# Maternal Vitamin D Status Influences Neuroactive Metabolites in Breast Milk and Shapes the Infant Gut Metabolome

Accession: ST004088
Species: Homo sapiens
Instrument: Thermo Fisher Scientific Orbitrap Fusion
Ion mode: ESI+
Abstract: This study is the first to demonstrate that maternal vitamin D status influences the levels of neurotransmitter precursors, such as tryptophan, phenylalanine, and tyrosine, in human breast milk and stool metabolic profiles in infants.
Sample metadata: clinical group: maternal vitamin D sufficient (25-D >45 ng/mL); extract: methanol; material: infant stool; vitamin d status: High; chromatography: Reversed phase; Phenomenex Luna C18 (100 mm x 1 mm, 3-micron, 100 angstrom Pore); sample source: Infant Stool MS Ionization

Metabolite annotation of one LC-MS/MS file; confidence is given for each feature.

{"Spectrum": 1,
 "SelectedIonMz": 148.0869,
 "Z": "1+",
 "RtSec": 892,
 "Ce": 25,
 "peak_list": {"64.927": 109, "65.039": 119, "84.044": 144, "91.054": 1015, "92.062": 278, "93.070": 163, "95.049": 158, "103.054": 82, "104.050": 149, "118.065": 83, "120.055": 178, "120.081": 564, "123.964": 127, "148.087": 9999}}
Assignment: Main product ions: 120.055 C6H6N3+, 104.050 C7H6N+, 93.070 C7H9+, 91.054 C7H7+, 65.039 C5H5+. The ion is C8H10N3+.

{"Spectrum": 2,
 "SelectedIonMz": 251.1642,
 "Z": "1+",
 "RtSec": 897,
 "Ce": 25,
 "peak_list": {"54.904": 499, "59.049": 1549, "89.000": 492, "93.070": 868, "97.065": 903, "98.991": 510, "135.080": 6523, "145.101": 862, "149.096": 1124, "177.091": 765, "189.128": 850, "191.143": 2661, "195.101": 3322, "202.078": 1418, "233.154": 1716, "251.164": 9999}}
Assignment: Assigned ions: 195.101 C11H15O3+, 191.143 C13H19O+, 135.080 C9H11O+. The ion is C15H23O3+.

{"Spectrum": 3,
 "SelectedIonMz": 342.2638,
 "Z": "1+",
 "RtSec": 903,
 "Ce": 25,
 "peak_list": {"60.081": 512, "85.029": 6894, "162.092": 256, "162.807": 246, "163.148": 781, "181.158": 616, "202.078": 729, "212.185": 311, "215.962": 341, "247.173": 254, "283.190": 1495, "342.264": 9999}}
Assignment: [M+H]+ of CAR 12:1, C19H35NO4 (rule-based lipid annotation). Double-bond position and branching are not determined.

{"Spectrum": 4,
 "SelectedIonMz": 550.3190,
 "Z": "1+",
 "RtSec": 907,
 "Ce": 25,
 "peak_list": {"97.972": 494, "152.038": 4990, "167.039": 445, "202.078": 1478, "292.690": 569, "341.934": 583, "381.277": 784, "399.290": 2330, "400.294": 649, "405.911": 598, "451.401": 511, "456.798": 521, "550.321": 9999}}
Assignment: Unknown.

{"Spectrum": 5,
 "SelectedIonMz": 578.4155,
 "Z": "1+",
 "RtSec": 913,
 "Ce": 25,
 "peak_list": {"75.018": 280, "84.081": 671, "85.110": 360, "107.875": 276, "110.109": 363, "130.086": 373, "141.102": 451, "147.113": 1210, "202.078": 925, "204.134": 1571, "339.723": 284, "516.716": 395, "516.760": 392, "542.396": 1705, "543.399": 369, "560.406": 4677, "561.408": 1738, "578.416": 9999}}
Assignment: Main product ions: 560.406 C32H54N3O5+, 542.396 C32H52N3O4+, 204.134 C8H18N3O3+, 147.113 C6H15N2O2+. Ion C32H56N3O6+, likely [M+H]+ of C32H55N3O6; structure open.
Ranked candidates for C32H55N3O6 [M+H]+: CC(CCC(=O)NCC(=O)NC(CCCCN)C(=O)O)C1CCC2C3CCC4CC(O)CCC4(C)C3CC(O)C12C (0.20); CC(CCC(=O)NCC(=O)NC(CCCCN)C(=O)O)C1CCC2C3CC(O)C4CC(O)CCC4(C)C3CCC12C (in silico) (0.07); CC(CCC(=O)NCC(=O)NC(CCCCN)C(=O)O)C1CCC2C3C(O)CC4CC(O)CCC4(C)C3CCC12C (in silico) (0.05); not listed (0.68)

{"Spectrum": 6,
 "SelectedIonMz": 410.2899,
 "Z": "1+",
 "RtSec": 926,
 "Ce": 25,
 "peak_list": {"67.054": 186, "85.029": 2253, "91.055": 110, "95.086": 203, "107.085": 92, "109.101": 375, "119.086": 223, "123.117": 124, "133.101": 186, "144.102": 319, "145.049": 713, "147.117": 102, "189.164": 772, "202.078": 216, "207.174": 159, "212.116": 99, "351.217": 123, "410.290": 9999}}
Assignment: Main product ions: 189.164 C14H21+, 145.049 C6H9O4+, 144.102 C7H14NO2+, 119.086 C9H11+, 109.101 C8H13+, 85.029 C4H5O2+. CAR 16:3;O, C23H39NO5, [M+H]+; acylcarnitine by its class-specific fragments. The places of the oxygens and of any double bond are not determined.

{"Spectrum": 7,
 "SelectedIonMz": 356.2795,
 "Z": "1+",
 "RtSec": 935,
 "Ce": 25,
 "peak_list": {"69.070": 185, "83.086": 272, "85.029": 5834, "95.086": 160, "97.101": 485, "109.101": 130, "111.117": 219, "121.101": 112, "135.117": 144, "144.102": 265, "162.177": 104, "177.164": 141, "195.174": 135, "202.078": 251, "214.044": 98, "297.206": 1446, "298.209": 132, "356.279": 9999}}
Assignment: CAR 13:1, C20H37NO4, [M+H]+; acylcarnitine by its class-specific fragments.

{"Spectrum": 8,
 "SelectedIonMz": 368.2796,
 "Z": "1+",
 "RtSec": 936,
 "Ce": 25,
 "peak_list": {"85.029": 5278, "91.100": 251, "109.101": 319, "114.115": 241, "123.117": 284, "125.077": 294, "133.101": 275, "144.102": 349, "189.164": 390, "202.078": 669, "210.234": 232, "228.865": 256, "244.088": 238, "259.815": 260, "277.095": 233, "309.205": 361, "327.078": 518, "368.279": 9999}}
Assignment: Main product ions: 309.205 C18H29O4+, 189.164 C14H21+, 85.029 C4H5O2+. acylcarnitine; CAR 14:2; C21H37NO4; [M+H]+. Double-bond position and branching are not determined.

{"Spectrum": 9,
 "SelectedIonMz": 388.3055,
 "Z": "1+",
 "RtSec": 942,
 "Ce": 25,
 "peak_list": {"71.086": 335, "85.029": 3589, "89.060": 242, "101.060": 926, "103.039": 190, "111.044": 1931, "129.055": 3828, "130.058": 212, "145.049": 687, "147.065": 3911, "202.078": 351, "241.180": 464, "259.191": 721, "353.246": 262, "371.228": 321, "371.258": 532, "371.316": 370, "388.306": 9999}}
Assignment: Peaks explained: 147.065 C6H11O4+, 129.055 C6H9O3+. acylcarnitine; CAR 14:0;O; C21H41NO5; [M+H]+. The places of the oxygens and of any double bond are not determined.

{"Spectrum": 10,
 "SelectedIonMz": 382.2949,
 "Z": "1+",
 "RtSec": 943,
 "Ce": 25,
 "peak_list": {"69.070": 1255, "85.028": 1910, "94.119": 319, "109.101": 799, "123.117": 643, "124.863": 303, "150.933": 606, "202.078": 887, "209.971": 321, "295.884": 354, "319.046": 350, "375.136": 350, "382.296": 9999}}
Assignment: Main product ions: 123.117 C9H15+, 109.101 C8H13+, 85.028 C4H5O2+, 69.070 C5H9+. The ion is C22H40NO4+.

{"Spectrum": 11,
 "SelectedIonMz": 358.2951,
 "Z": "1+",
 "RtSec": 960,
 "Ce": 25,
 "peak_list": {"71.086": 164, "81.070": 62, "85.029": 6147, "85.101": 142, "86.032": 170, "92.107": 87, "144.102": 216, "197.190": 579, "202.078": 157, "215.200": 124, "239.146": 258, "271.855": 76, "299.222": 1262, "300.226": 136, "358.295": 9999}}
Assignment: Assigned ions: 299.222 C17H31O4+, 85.029 C4H5O2+. [M+H]+ of CAR 13:0, C20H39NO4 (rule-based lipid annotation).

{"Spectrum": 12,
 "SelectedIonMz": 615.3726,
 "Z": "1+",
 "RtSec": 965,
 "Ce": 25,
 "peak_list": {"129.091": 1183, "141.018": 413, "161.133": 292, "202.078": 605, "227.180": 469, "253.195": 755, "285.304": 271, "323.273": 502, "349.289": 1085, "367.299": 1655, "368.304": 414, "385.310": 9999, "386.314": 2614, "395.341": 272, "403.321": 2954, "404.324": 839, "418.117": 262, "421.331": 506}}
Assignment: Fragment formulas: 403.321 C26H43O3+, 385.310 C26H41O2+, 253.195 C19H25+, 129.091 C7H13O2+. Ion C32H55O11+, likely [M+H]+ of C32H54O11; structure open.

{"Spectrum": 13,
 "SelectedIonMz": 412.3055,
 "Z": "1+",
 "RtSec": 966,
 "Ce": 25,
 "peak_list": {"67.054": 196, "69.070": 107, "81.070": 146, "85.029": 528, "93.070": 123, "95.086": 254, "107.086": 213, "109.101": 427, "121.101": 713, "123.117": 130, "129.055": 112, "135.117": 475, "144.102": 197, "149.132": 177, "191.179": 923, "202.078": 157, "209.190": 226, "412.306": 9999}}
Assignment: Main product ions: 191.179 C14H23+, 121.101 C9H13+. Lipid: CAR 16:2;O (C23H41NO5, [M+H]+). The places of the oxygens and of any double bond are not determined.

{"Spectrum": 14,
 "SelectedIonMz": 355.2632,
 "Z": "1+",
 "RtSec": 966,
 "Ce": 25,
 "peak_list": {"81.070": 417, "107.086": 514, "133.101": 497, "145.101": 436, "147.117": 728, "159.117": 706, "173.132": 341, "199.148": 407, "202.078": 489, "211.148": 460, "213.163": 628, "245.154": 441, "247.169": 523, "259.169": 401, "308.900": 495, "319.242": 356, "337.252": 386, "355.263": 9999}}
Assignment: Assigned ions: 247.169 C16H23O2+, 213.163 C16H21+, 159.117 C12H15+, 147.117 C11H15+, 133.101 C10H13+, 107.086 C8H11+. The ion is C24H35O2+.

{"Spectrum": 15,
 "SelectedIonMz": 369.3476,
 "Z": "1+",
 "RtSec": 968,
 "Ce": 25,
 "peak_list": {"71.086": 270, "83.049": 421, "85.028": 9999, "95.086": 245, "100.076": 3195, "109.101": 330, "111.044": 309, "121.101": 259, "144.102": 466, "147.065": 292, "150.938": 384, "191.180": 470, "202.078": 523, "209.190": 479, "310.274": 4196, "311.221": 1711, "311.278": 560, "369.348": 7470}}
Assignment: Assigned ions: 310.274 C19H36NO2+, 100.076 C5H10NO+, 85.028 C4H5O2+. The ion is C22H45N2O2+.

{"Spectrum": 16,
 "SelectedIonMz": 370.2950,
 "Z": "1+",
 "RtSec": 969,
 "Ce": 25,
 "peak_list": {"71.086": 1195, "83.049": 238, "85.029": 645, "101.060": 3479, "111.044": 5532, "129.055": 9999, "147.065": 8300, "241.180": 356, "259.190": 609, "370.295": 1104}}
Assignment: Fragments: 147.065 C6H11O4+, 129.055 C6H9O3+, 111.044 C6H7O2+, 101.060 C5H9O2+. The ion is C21H40NO4+.

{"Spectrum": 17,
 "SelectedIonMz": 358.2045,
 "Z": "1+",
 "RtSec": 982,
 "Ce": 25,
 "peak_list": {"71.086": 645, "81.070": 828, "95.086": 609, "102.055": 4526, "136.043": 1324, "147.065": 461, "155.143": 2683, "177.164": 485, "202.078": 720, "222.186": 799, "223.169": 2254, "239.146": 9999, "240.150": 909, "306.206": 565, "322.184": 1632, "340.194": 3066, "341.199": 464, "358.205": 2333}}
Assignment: Fragments: 239.146 C14H23OS+, 102.055 C4H8NO2+. Tentative composition C18H32NO4S+.

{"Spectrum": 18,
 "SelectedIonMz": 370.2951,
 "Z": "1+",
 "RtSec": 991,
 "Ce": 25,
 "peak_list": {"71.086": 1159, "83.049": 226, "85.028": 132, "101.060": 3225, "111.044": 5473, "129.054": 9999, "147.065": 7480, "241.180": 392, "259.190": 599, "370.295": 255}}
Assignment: Peaks explained: 259.190 C14H27O4+, 147.065 C6H11O4+, 129.054 C6H9O3+, 111.044 C6H7O2+, 101.060 C5H9O2+, 71.086 C5H11+. The ion is C21H40NO4+.

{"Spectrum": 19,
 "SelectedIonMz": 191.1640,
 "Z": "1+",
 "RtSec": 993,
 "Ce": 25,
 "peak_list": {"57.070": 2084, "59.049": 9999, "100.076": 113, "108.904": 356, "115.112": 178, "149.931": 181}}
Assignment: Assigned ions: 59.049 C3H7O+, 57.070 C4H9+. Ion C10H23O3+, likely [M+H]+ of C10H22O3; structure open.
Ranked candidates for C10H22O3 [M+H]+: 1-(1-butoxypropan-2-yloxy)propan-2-ol, CCCCOCC(C)OCC(C)O (0.24); 2-(2-butoxypropoxy)propan-1-ol, CCCCOC(C)COC(C)CO (0.05); 3-(3-butoxypropoxy)propan-1-ol, CCCCOCCCOCCCO (in silico) (0.03); not listed (0.68)

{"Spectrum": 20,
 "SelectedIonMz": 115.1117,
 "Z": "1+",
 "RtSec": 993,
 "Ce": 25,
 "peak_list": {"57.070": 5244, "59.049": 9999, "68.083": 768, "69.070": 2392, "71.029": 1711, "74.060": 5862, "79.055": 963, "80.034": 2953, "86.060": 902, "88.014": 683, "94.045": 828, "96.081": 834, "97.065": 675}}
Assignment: Ion C7H15O+, likely [M+H]+ of C7H14O; structure open.

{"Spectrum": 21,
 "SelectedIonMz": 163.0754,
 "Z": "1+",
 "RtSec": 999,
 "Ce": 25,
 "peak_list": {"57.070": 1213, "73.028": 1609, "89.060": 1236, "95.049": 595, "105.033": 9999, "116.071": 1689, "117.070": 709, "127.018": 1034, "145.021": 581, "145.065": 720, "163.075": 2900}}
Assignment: Main product ions: 105.033 C7H5O+, 73.028 C3H5O2+. The ion is C10H11O2+.

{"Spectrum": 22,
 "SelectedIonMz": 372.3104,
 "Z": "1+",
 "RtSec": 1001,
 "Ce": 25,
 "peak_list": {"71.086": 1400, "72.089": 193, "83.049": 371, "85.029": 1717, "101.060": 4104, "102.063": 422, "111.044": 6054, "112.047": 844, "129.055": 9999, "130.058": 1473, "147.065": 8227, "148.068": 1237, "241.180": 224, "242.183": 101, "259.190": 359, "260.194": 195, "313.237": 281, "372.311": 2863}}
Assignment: The ion is C21H42NO4+.
Ranked candidates for C21H38O4 [M+NH4]+: 6-O-cycloheptyl 1-O-octyl hexanedioate, CCCCCCCCOC(=O)CCCCC(=O)OC1CCCCCC1 (0.13); not listed (0.87)

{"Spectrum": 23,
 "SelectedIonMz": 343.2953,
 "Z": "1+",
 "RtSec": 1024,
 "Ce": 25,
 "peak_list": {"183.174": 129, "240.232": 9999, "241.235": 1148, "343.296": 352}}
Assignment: The ion is C19H39N2O3+.

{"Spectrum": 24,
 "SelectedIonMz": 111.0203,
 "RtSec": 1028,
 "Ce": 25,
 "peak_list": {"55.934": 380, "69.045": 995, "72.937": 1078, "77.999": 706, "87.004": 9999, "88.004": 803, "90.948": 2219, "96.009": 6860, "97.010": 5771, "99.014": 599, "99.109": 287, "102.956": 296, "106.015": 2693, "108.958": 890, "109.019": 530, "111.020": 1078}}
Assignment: No confident match or formula.

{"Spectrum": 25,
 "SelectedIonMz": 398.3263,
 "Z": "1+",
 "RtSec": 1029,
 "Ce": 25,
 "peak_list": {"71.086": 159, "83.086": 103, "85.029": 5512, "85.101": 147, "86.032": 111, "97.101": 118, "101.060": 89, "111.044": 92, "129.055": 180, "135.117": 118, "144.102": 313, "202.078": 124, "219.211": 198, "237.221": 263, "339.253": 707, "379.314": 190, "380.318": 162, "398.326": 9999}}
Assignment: Lipid: CAR 16:1 (C23H43NO4, [M+H]+).

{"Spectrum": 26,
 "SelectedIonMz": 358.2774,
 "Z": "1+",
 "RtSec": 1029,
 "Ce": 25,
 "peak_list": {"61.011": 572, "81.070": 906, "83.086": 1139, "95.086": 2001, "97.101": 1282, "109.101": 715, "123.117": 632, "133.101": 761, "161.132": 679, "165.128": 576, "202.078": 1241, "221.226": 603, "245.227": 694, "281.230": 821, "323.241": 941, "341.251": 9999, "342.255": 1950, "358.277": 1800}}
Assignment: Fragments: 341.251 C20H37O2S+, 281.230 C18H33S+, 97.101 C7H13+, 95.086 C7H11+, 83.086 C6H11+, 81.070 C6H9+. Best formula C20H39NO2S as [M+H]+; not identified further.

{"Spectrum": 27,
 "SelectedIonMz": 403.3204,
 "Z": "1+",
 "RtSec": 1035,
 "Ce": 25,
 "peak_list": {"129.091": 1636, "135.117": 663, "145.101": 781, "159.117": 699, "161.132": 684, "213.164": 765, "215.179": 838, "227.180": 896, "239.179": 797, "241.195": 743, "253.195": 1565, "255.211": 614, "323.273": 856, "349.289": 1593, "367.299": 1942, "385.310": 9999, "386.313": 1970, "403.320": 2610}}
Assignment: Fragments: 385.310 C26H41O2+, 367.299 C26H39O+, 129.091 C7H13O2+. The ion is C26H43O3+.

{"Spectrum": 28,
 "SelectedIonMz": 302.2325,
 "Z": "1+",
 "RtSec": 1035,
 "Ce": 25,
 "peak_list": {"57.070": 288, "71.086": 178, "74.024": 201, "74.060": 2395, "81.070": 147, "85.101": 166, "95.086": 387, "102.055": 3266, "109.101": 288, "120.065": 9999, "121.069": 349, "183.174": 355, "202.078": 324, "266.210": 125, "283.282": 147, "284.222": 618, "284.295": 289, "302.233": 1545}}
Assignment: Fragments: 120.065 C4H10NO3+, 102.055 C4H8NO2+. Ion C16H32NO4+, likely [M+H]+ of C16H31NO4; structure open. Likely class: Carboxylic acids and derivatives.
Ranked candidates for C16H31NO4 [M+H]+: Thr-C12:0, CCCCCCCCCCCC(=O)NC(C(=O)O)C(C)O (0.21); not listed (0.79)

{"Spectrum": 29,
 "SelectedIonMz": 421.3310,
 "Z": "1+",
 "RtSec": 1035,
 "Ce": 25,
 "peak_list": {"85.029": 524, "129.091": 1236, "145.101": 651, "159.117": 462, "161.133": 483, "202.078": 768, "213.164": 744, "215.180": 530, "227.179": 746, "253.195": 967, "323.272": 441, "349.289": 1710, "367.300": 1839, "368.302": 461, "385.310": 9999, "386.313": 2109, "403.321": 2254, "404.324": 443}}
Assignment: Peaks explained: 403.321 C26H43O3+, 385.310 C26H41O2+, 367.300 C26H39O+. The ion is C26H45O4+.
